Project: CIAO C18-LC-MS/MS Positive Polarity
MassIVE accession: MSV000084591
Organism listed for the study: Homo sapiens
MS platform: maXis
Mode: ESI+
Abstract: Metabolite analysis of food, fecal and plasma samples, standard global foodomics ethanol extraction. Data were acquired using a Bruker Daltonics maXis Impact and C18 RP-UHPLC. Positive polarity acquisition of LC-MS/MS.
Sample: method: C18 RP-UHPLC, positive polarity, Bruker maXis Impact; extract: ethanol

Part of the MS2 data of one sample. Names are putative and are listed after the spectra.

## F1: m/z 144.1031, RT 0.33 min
77.0411  4; 79.0569  7; 81.0729  7; 84.0814  18 C5H10N+ loss of C2H4O2; 85.0842  4; 86.0601  19 C4H8NO+ loss of C3H6O; 86.0975  35 C5H12N+ loss of C2H2O2; 98.0979  100 C6H12N+ loss of CH2O2; 99.1009  13; 100.1146  4; 128.1102  6; 144.1030  6 C7H14NO2+ precursor.
## F2: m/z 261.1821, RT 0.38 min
84.0818  100 C5H10N+ loss of C7H15NO4; 86.0978  26 C5H12N+ loss of C7H13NO4; 98.0967  14 C6H12N+ loss of C6H13NO4; 100.0225  14; 124.1132  53 C8H14N+ loss of C4H11NO4; 126.1286  15 C8H16N+ loss of C4H9NO4; 130.0870  71 C6H12NO2+ loss of C6H13NO2; 131.0582  18; 132.1019  14 C6H14NO2+ loss of C6H11NO2; 142.1228  90 C8H16NO+ loss of C4H9NO3; 169.1351  12 C9H17N2O+ loss of C3H8O3; 182.1185  18 C10H16NO2+ loss of C2H9NO2; 187.1455  32 C9H19N2O2+ loss of C3H6O2; 200.1286  66 C10H18NO3+ loss of C2H7NO; 205.1551  40 C9H21N2O3+ loss of C3H4O; 228.1232  13; 243.1704  27; 261.1816  29 C12H25N2O4+ precursor.
## F3: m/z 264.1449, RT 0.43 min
86.0983  13 C5H12N+ loss of C6H10O6; 87.0320  24; 97.0629  8; 109.0638  28; 114.0569  10 C5H8NO2+ loss of C6H14O4; 123.0824  25; 126.0574  8; 128.1075  8 C7H14NO+ loss of C4H8O5; 131.0580  20; 158.0576  8; 169.0886  8 C9H13O3+ loss of C2H9NO3; 182.1178  33 C10H16NO2+ loss of CH6O4; 200.1292  100 C10H18NO3+ loss of CH2O2 + H2O; 201.1335  14; 208.0982  8; 228.1240  15 C11H18NO4+ loss of 2 H2O; 246.1333  10; 262.1049  12.
## F4: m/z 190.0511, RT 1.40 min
89.0396  16 C7H5+ loss of C3H3NO3; 116.0508  53 C8H6N+ loss of C2H2O3; 117.0537  3; 144.0454  100 C9H6NO+ loss of CH2O2; 145.0482  11; 162.0564  100 C9H8NO2+ loss of CO; 163.0599  13.
## F5: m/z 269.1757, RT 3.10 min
93.0712  36 C7H9+ loss of C8H16O4; 95.0873  44 C7H11+ loss of C8H14O4; 105.0710  60 C8H9+ loss of C7H16O4; 107.0868  70 C8H11+ loss of C7H14O4; 109.1015  51 C8H13+ loss of C7H12O4; 119.0863  59 C9H11+ loss of C6H14O4; 121.1021  47 C9H13+ loss of C6H12O4; 123.0817  31; 131.0875  30 C10H11+ loss of C5H14O4; 133.1025  100 C10H13+ loss of C5H12O4; 135.0810  52 C9H11O+ loss of C6H14O3; 145.1029  48 C11H13+ loss of C4H12O4; 147.1178  68 C11H15+ loss of C4H10O4; 159.1170  31 C12H15+ loss of C3H10O4; 163.1499  31 C12H19+ loss of C3H6O4; 173.1335  57 C13H17+ loss of C2H8O4; 179.1071  68 C11H15O2+ loss of C4H10O2; 191.1448  34 C13H19O+ loss of C2H6O3.
## F6: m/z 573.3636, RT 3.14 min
135.0819  4 C9H11O+; 151.1131  11 C10H15O+; 175.1108  5; 176.1139  4; 179.1084  6 C11H15O2+; 181.1232  5 C11H17O2+; 191.1444  7 C13H19O+; 193.1221  11; 223.1716  5 C14H23O2+; 233.1558  28 C15H21O2+; 251.1654  23 C15H23O3+; 269.1760  100 C15H25O4+; 270.1785  13; 271.1820  5; 283.1146  7 C21H15O+; 289.1423  8; 313.1330  4 C15H21O7+; 323.1481  5.
## F7: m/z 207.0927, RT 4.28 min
140.0529  3; 151.0541  4; 152.0630  14 C12H8+•; 153.0712  9 C12H9+ loss of C2H2N2; 163.0559  7 C13H7+ loss of CH4N2; 164.0620  5; 165.0709  5 C13H9+ loss of CH2N2; 166.0672  4; 178.0777  12; 179.0727  10; 180.0816  26 C13H10N+ loss of HCN; 181.0851  4; 190.0661  100 C14H8N+ loss of NH3; 191.0733  48 C14H9N+•; 192.0712  16; 205.0770  27; 207.0923  24 C14H11N2+ precursor.
## F8: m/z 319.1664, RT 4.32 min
106.0670  9 C7H8N+; 124.0772  6 C7H10NO+ loss of C10H13NO3; 132.0816  7 C9H10N+ loss of C8H13NO4; 134.0618  20 C8H8NO+ loss of C9H15NO3; 135.0680  8; 138.0921  6 C8H12NO+ loss of C9H11NO3; 148.0770  100 C9H10NO+ loss of C8H13NO3; 149.0810  14; 166.0876  67 C9H12NO2+ loss of C8H11NO2; 167.0901  9; 176.0717  23 C10H10NO2+ loss of C7H13NO2; 190.0875  14 C11H12NO2+ loss of C6H11NO2; 194.0819  45 C10H12NO3+ loss of C7H11NO; 195.0859  6; 216.1028  16 C13H14NO2+ loss of C4H9NO2; 230.1181  11 C14H16NO2+ loss of C3H7NO2; 258.1138  29 C15H16NO3+ loss of C2H7NO; 259.1458  6 C15H19N2O2+ loss of C2H4O2.
## F9: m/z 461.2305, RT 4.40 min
177.1036  7 C10H13N2O+; 178.0789  9; 179.0854  5; 180.0824  10 C13H10N+; 190.0665  9 C14H8N+; 191.0729  3; 195.1140  7 C10H15N2O2+; 206.0850  5; 207.0927  100 C14H11N2+; 208.0959  17; 235.0988  14 C14H11N4+.
## F10: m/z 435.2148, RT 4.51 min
95.0876  3; 178.0757  3; 180.0819  12 C13H10N+; 181.0842  5; 183.1142  5 C9H15N2O2+; 190.0690  6; 191.0731  3; 192.0797  6; 205.0799  6; 206.0850  7; 207.0932  100 C14H11N2+; 208.0972  17; 235.0945  11 C9H11N6O2+; 293.1401  3; 377.1732  4.
## F11: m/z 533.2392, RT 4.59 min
95.0136  13 C5H3O2+; 95.0505  15 C6H7O+; 105.0712  12 C8H9+; 123.0446  18; 133.0670  14 C9H9O+; 161.0602  100 C10H9O2+; 171.1172  16 C13H15+; 187.0766  18 C12H11O2+; 197.0975  15 C14H13O+; 199.1139  14 C14H15O+; 211.1074  13; 215.1100  19 C14H15O2+; 225.0925  14 C15H13O2+; 227.1087  16 C15H15O2+; 243.1041  16 C15H15O3+; 255.1222  13; 349.1792  13; 369.2043  27.
## F12: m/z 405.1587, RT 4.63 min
181.0673  6 C13H9O+; 182.0739  35 C10H13ClN+; 183.0781  4; 217.0427  100; 218.0466  12; 219.0397  27.
## F13: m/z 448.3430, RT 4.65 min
128.0715  6 C6H10NO2+; 207.0925  11; 430.3325  100 C27H44NO3+ loss of H2O; 431.3364  30; 432.3389  4.
## F14: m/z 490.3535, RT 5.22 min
121.0662  8 C8H9O+; 147.1176  6 C11H15+; 161.0975  7 C11H13O+; 161.1339  24 C12H17+; 165.0915  6 C10H13O2+; 178.1237  5 C11H16NO+; 255.2126  21 C19H27+; 256.2162  5; 273.2225  52 C19H29O+; 274.2267  14; 383.2959  27 C26H39O2+ loss of C3H9NO3; 384.2981  9; 412.3230  30 C27H42NO2+ loss of C2H6O3; 413.3235  11; 430.3326  100 C27H44NO3+ loss of C2H4O2; 431.3350  33; 472.3409  14; 490.3535  39 C29H48NO5+ precursor.
## F15: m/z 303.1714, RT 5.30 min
124.0767  10 C7H10NO+ loss of C10H13NO2; 148.0779  15 C9H10NO+ loss of C8H13NO2; 166.0891  11; 180.1036  10 C10H14NO2+ loss of C7H9NO; 198.1281  8 C14H16N+ loss of C3H7NO3; 213.1048  6 C13H13N2O+ loss of C4H10O2; 214.1117  7; 215.1198  16 C13H15N2O+ loss of C4H8O2; 215.1562  10 C14H19N2+ loss of C3H4O3; 226.1223  7; 228.1268  20 C14H16N2O+•; 229.1347  12 C14H17N2O+ loss of C3H6O2; 230.1430  14 C14H18N2O+•; 231.1469  6; 243.1508  100 C15H19N2O+ loss of C2H4O2; 244.1541  19; 288.1461  6; 303.1715  25 C17H23N2O3+ precursor.
## F16: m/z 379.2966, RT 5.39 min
135.0816  24 C9H11O+; 147.0812  34 C10H11O+; 151.0772  23 C9H11O2+; 157.1019  14 C12H13+; 161.0981  24 C11H13O+; 163.0764  45 C10H11O2+; 175.0774  39 C11H11O2+; 175.1134  25 C12H15O+; 185.0986  16 C13H13O+ loss of C9H26N2O2; 189.0925  19 C12H13O2+ loss of C10H26N2O; 203.1081  16 C13H15O2+ loss of C9H24N2O; 227.1821  26; 245.1909  35 C17H25O+ loss of C5H14N2O2; 273.1858  21; 344.2600  100 C22H34NO2+ loss of H2O + NH3; 345.2643  17; 361.2859  67 C22H37N2O2+ loss of H2O; 362.2884  15.
## F17: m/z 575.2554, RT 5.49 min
250.1040  20 C17H13FN+; 251.1075  4; 276.1197  8 C19H15FN+; 292.1510  23 C20H19FN+; 293.1549  5; 294.1660  4 C20H21FN+; 362.1570  6; 380.1669  12; 381.1697  3; 398.1771  4; 404.2044  4; 422.2137  13; 423.2168  4; 440.2239  100; 441.2274  29; 442.2306  5; 466.2021  10 C30H28NO4+ loss of C3H8FNO2; 575.2563  4 C33H36FN2O6+ precursor.
## F18: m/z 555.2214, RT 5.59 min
97.0653  12 C6H9O+; 123.0424  35; 179.1059  11 C9H16NaO2+; 181.0864  33 C10H13O3+; 197.0779  13; 221.1147  17; 223.0949  11 C10H16NaO4+; 237.1112  11; 251.1252  15; 267.1203  33 C21H15+; 293.1725  12; 295.1508  32 C23H19+; 309.1353  20; 311.1525  14 C16H23O6+; 325.1618  12; 395.2280  15; 495.1970  12; 555.2208  100 C28H36NaO10+ precursor.
## F19: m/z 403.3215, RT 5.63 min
121.1026  21 C9H13+; 133.1023  24 C10H13+; 145.1013  25 C11H13+; 147.1208  23; 157.1003  24; 159.1186  34 C12H15+; 173.1343  26 C13H17+; 185.1328  23 C14H17+; 199.1483  30 C15H19+; 213.1655  34 C16H21+ loss of C10H22O3; 215.1816  21 C16H23+ loss of C10H20O3; 227.1808  38 C17H23+ loss of C9H20O3; 239.1826  31; 241.1971  25 C18H25+ loss of C8H18O3; 253.1970  27; 255.2121  22 C19H27+ loss of C7H16O3; 385.3107  100 C26H41O2+ loss of H2O; 386.3174  31.
## F20: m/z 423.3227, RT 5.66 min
95.0861  24 C7H11+; 109.1033  18; 114.0927  100 C6H12NO+; 115.0888  32; 117.0716  21 C9H9+; 131.0863  24 C10H11+; 131.1191  70 C6H15N2O+; 145.1009  19; 147.0809  34 C10H11O+; 157.0990  63 C7H13N2O2+; 159.1178  32 C12H15+; 173.0970  22 C12H13O+; 187.1141  22 C13H15O+; 229.1955  40 C17H25+ loss of C7H18N2O4; 257.1923  81; 258.1968  21; 387.3025  43 C24H39N2O2+ loss of 2 H2O; 405.3116  58 C24H41N2O3+ loss of H2O.

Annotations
F1 (144.1031): The ion is C7H14NO2+. Confidence 1.00.
F2 (261.1821): Ion C12H25N2O4+, likely [M+H]+ of C12H24N2O4; structure open.
Chance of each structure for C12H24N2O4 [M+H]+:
CCC(=O)NC(CCCCNCC(C)O)C(=O)O (in silico) 0.14
not listed 0.86
F3 (264.1449): Ion C11H22NO6+, likely [M+H]+ of C11H21NO6; structure open. Likely class: Carboxylic acids and derivatives.
Chance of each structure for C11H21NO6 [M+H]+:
CC(C)CC(NCC(=O)C(O)C(O)CO)C(=O)O 0.19
CC(C)CC(NCC1(O)OCC(O)C1O)C(=O)O (in silico) 0.16
not listed 0.65
F4 (190.0511): Kynurenic acid, C10H7NO3, [M+H]+, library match (level 2). SMILES O=C(O)c1cc(O)c2ccccc2n1 A positional isomer or stereoisomer could give the same spectrum.
F5 (269.1757): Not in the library, but it fragments like artemisinin (CC1CCC2C(C)C(=O)OC3OC4(C)CCC1C32OO4) offset by -13.9793 = +H2 -O. That gives C15H24O4 ([M+H]+). Suggests a carbonyl reduced to CH2. Treat the relationship as a lead only. May be an in-source fragment of F6.
F6 (573.3636): The ion is C30H53O10+.
F7 (207.0927): The ion is C14H11N2+. Confidence 1.00.
F8 (319.1664): Ion C17H23N2O4+, likely [M+H]+ of C17H22N2O4; structure open.
F9 (461.2305): The ion is C25H29N6O3+. Confidence 0.99.
F10 (435.2148): Ion C23H27N6O3+, likely [M+H]+ of C23H26N6O3; structure open.
F11 (533.2392): Ion C28H37O10+, likely [M+H]+ of C28H36O10; structure open.
Chance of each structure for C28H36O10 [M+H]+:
Nomilinic acid, CC(=O)OC(CC(=O)O)C1(C)C(C(C)(C)O)CC(=O)C2(C)C1CCC1(C)C(c3ccoc3)OC(=O)C3OC312 0.28
CC(=O)OC(C)(C)C1C(=O)CC2(C)C(CCC3(C)C(c4ccoc4)OC(=O)C4OC432)C1(C)C(O)CC(=O)O 0.06
CC(=O)OC1CC2C(C)(C)OC(=O)CC(O)C2(C)C2C(O)CC3(C)C(c4ccoc4)OC(=O)C4OC43C12C 0.05
not listed 0.61
F12 (405.1587): Ion C21H26ClN2O4+, likely [M+H]+ of C21H25ClN2O4; structure open. Likely class: Benzene and substituted derivatives.
Chance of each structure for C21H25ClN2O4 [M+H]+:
O=C(O)COCCN1CCN(C(c2ccc(Cl)cc2)c2cccc(O)c2)CC1 (in silico) 0.14
O=C(O)COCCN1CCN(C(c2ccccc2)c2ccc(Cl)c(O)c2)CC1 (in silico) 0.08
not listed 0.78
F13 (448.3430): The ion is C27H46NO4+.
F14 (490.3535): Ion C29H48NO5+, likely [M+H]+ of C29H47NO5; structure open.
Chance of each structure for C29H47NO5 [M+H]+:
CC(=O)OC1CC(CO)CNC12OC1CC3C4CCC5CC(O)CCC5(C)C4CCC3(C)C1C2C (in silico) 0.15
CC(=O)OC1CCC2(C)C(CCC3C2CCC2(C)C3CC3OC4(NCC(CO)CC4O)C(C)C32)C1 (in silico) 0.03
not listed 0.82
F15 (303.1714): The ion is C17H23N2O3+. Confidence 1.00.
F16 (379.2966): Best ion formula, uncertain: C22H39N2O3+.
F17 (575.2554): C33H35FN2O6, [M+H]+: para-Hydroxyatorvastatin or an isomer (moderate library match). CC(C)c1c(C(=O)Nc2ccc(O)cc2)c(-c2ccccc2)c(-c2ccc(F)cc2)n1CCC(O)CC(O)CC(=O)O Could also be ortho-Hydroxyatorvastatin (CC(C)c1c(C(=O)Nc2ccccc2O)c(-c2ccccc2)c(-c2ccc(F)cc2)n1CCC(O)CC(O)CC(=O)O).
F18 (555.2214): The ion is C28H36NaO10+. Another ion of the same compound would help confirm this. Confidence 0.97.
F19 (403.3215): The ion is C26H43O3+.
F20 (423.3227): Ion C24H43N2O4+, likely [M+H]+ of C24H42N2O4; structure open. Confidence 0.85.
